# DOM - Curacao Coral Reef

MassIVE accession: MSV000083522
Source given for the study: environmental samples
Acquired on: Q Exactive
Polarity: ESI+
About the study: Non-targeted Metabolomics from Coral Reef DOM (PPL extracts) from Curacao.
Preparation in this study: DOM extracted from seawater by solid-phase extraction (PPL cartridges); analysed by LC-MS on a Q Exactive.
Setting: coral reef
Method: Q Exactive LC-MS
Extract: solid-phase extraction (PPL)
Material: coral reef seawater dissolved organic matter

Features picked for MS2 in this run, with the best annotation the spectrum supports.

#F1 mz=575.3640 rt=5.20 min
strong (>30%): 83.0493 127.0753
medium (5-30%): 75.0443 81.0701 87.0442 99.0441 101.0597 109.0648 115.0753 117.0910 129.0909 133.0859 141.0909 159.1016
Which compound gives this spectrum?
Composition C26H55O13+; not identified further. This ion alone may not settle the call.
Annotated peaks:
  75.0443: C3H7O2+
  81.0701: C6H9+
  83.0493: C5H7O+
  87.0442: C4H7O2+
  99.0441: C5H7O2+
  101.0597: C5H9O2+
  109.0648: C7H9O+
  115.0753: C6H11O2+
  117.0910: C6H13O2+
  127.0753: C7H11O2+
  129.0909: C7H13O2+
  133.0859: C6H13O3+
  141.0909: C8H13O2+
  159.1016: C8H15O3+

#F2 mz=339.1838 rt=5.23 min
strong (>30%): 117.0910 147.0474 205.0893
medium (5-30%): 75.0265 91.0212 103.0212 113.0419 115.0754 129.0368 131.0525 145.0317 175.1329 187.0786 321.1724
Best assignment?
Tentative composition C15H31O6S+. This ion alone may not settle the call.
Annotated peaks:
  75.0265: C3H7S+
  91.0212: C3H7OS+
  103.0212: C4H7OS+
  113.0419: C6H9S+
  115.0754: C6H11O2+
  117.0910: C6H13O2+
  129.0368: C6H9OS+
  131.0525: C6H11OS+
  145.0317: C6H9O2S+
  147.0474: C6H11O2S+
  175.1329: C9H19O3+
  205.0893: C9H17O3S+
  321.1724: C15H29O5S+ (loss of H2O)

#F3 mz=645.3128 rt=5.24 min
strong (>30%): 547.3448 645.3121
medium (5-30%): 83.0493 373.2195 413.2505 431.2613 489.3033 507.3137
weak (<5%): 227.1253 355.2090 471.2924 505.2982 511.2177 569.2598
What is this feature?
Unassigned.

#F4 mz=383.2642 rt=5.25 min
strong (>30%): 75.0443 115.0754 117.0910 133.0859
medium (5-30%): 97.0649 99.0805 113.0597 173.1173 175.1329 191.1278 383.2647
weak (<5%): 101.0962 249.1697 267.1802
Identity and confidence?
Likely formula C18H38O8 ([M+H]+, ion C18H39O8+). Likely class: Organooxygen compounds.
Annotated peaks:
  75.0443: C3H7O2+
  97.0649: C6H9O+
  99.0805: C6H11O+
  113.0597: C6H9O2+
  115.0754: C6H11O2+
  117.0910: C6H13O2+
  133.0859: C6H13O3+
  173.1173: C9H17O3+
  175.1329: C9H19O3+
  191.1278: C9H19O4+
  249.1697: C12H25O5+
  383.2647: precursor

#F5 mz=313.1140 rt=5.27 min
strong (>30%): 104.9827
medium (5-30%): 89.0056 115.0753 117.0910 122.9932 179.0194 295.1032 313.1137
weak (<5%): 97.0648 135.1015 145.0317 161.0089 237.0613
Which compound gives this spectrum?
Likely formula C12H24O5S2 ([M+H]+, ion C12H25O5S2+).
Annotated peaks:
  89.0056: C3H5OS+
  115.0753: C6H11O2+
  117.0910: C6H13O2+
  122.9932: C3H7OS2+
  161.0089: C6H9OS2+
  179.0194: C6H11O2S2+
  237.0613: C9H17O3S2+ (loss of C3H8O2)
  295.1032: C12H23O4S2+ (loss of H2O)
  313.1137: precursor

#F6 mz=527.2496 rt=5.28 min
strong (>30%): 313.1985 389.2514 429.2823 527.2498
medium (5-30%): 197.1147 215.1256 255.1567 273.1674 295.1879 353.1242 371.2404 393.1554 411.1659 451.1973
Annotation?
Likely formula C21H44O11S ([M+Na]+, ion C21H44NaO11S+). This ion alone may not settle the call.
Annotated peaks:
  197.1147: C9H18NaO3+
  215.1256: C9H20NaO4+
  255.1567: C12H24NaO4+
  313.1985: C15H30NaO5+
  353.1242: C12H26NaO8S+
  371.2404: C18H36NaO6+
  389.2514: C18H38NaO7+
  393.1554: C15H30NaO8S+
  411.1659: C15H32NaO9S+
  429.2823: C21H42NaO7+ (loss of H2O4S)
  451.1973: C18H36NaO9S+ (loss of C3H8O2)
  527.2498: precursor

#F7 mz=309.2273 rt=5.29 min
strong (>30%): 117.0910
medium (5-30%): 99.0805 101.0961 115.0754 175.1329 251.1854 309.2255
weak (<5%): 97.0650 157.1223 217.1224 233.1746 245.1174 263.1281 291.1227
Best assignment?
Likely formula C15H32O6 ([M+H]+, ion C15H33O6+).
Possible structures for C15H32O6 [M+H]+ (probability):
  PPG (5), CC(O)COC(C)COC(C)COC(C)COC(C)CO 0.20
  OCCCOCCCOCCCOCCCOCCCO 0.10
  CC(O)COCC(C)OC(C)COCC(C)OC(C)CO 0.08
  CC(O)COC(C)COCC(C)OCC(C)OCC(C)O 0.05
  CC(O)COCC(C)OCC(C)OCC(C)OCC(C)O (in silico) 0.03
  something else 0.54
Annotated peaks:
  99.0805: C6H11O+
  101.0961: C6H13O+
  115.0754: C6H11O2+
  117.0910: C6H13O2+
  175.1329: C9H19O3+
  251.1854: C12H27O5+ (loss of C3H6O)
  309.2255: precursor

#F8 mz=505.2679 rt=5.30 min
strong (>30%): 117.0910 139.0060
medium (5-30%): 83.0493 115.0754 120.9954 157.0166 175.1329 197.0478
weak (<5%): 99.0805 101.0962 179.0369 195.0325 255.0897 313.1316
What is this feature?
Composition C21H45O11S+; not identified further.
Annotated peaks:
  83.0493: C5H7O+
  101.0962: C6H13O+
  115.0754: C6H11O2+
  117.0910: C6H13O2+
  120.9954: C3H5O3S+
  139.0060: C3H7O4S+
  157.0166: C3H9O5S+
  175.1329: C9H19O3+
  179.0369: C6H11O4S+
  197.0478: C6H13O5S+
  255.0897: C9H19O6S+
